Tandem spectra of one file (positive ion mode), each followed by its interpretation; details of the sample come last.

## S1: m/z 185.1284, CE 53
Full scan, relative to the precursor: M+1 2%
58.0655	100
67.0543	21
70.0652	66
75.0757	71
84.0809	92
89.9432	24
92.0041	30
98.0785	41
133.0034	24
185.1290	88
Fragments: 84.0809 C5H10N+, 70.0652 C4H8N+, 67.0543 C5H7+, 58.0655 C3H8N+. Composition C9H17N2O2+; not identified further. Confidence 0.98. tR 17.0 min.

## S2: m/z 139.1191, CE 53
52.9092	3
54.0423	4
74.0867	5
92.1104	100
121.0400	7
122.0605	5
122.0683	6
No annotation. tR 13.2 min.

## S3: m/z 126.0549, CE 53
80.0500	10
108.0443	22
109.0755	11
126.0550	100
Assigned ions: 108.0443 C6H6NO+, 80.0500 C5H6N+. Composition C6H8NO2+; not identified further. Confidence 0.97. tR 21.4 min.

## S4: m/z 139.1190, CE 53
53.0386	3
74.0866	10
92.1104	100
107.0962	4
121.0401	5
Unassigned. tR 14.0 min.

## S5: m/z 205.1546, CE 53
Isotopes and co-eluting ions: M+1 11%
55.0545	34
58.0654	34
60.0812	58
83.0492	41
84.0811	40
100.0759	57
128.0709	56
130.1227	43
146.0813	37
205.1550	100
Fragment formulas: 130.1227 C7H16NO+, 128.0709 C6H10NO2+, 100.0759 C5H10NO+, 60.0812 C3H10N+. Composition C9H21N2O3+; not identified further. Confidence 1.00. tR 17.1 min.

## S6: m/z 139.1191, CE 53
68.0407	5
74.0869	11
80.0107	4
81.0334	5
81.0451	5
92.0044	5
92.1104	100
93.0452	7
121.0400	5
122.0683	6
Unknown. tR 12.9 min.

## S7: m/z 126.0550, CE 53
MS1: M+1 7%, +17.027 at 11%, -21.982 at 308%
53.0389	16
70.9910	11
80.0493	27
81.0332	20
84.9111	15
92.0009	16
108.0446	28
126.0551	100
Fragment formulas: 108.0446 C6H6NO+, 81.0332 C5H5O+, 80.0493 C5H6N+, 53.0389 C4H5+. Ion C6H8NO2+, likely [M+H]+ of C6H7NO2; structure open. Confidence 0.96. tR 13.2 min.
Ranked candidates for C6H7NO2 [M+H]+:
  4-Aminocatechol, Nc1ccc(O)c(O)c1 6%
  3-aminobenzene-1,2-diol, Nc1cccc(O)c1O 4%
  not listed 90%

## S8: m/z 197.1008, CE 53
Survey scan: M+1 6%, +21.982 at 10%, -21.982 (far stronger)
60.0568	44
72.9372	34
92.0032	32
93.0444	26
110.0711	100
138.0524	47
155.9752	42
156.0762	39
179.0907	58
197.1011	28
Fragment formulas: 179.0907 C6H12N4NaO+, 156.0762 C6H10N3O2+, 138.0524 C5H9NNaO2+, 110.0711 C5H8N3+. Ion C6H14N4NaO2+, likely [M+Na]+ of C6H14N4O2; structure open. Confidence 0.98. tR 16.4 min.
Ranked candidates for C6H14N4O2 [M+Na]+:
  Arginine, NC(N)=NCCCC(N)C(=O)O 48%
  not listed 52%

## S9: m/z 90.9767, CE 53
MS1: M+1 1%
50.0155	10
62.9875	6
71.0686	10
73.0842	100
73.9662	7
Unassigned. tR 11.9 min.

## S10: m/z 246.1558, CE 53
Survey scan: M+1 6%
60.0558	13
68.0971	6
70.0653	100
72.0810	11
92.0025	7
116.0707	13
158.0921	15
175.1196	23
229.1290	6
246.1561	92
Main product ions: 175.1196 C6H15N4O2+, 70.0653 C4H8N+. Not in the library, but it fragments like Valylarginine (CC(C)C(N)C(=O)NC(CCCN=C(N)N)C(=O)O) offset by -28.0313 = -C2H4. 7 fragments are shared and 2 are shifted. Formula C9H19N5O3, [M+H]+. The scaffold is a hypothesis. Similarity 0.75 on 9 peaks. tR 17.8 min.

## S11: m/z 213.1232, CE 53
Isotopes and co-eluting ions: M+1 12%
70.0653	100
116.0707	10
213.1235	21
Assigned ions: 116.0707 C5H10NO2+, 70.0653 C4H8N+. Ion C10H17N2O3+, likely [M+H]+ of C10H16N2O3; structure open. Confidence 0.99. tR 11.1 min.
Ranked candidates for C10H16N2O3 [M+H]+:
  Pro-Pro, O=C(O)C1CCCN1C(=O)C1CCCN1 58%
  not listed 42%

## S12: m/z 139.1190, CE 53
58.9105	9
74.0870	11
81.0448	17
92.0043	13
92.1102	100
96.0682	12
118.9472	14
Unassigned. tR 18.1 min.

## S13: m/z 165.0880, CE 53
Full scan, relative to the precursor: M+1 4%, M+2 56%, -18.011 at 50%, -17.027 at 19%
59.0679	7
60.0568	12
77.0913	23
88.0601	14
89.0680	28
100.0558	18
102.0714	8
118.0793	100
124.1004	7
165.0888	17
No confident match or formula. tR 16.5 min.

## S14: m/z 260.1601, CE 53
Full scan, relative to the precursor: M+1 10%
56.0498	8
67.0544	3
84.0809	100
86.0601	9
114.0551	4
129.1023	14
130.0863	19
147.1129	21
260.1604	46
Main product ions: 147.1129 C6H15N2O2+, 130.0863 C6H12NO2+, 84.0809 C5H10N+. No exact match. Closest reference: Alpha-Aspartyl-lysine, NCCCCC(NC(=O)C(N)CC(=O)O)C(=O)O ([M+H]+ 262.1397), shifted by -1.9793 (+CH2 -O). 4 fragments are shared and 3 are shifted. Ion C11H22N3O4+, neutral C11H21N3O4. The scaffold is a hypothesis. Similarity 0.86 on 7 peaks. tR 11.1 min.

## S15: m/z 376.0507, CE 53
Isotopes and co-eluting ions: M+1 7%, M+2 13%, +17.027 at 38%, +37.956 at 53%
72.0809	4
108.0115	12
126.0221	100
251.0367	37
Unassigned. tR 11.0 min.

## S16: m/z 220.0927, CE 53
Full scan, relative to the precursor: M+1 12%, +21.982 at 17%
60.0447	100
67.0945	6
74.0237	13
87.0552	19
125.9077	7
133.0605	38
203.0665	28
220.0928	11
Assigned ions: 203.0665 C7H11N2O5+, 133.0605 C4H9N2O3+, 60.0447 C2H6NO+. Ion C7H14N3O5+, likely [M+H]+ of C7H13N3O5; structure open. Confidence 1.00. tR 14.2 min.
Ranked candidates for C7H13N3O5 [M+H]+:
  Ser-Asn, NC(=O)CC(NC(=O)C(N)CO)C(=O)O 48%
  not listed 52%

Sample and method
Sample origin: Mus musculus
Mass spectrometer: Thermo Q Exactive Orbitrap
Study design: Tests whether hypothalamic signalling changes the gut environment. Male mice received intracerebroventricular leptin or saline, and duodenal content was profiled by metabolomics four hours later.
Sample: dose: 3 µg per mouse; time: 4 h after injection; treatment: intracerebroventricular leptin; material: duodenum intestinal content; treatment group: Leptin
Project: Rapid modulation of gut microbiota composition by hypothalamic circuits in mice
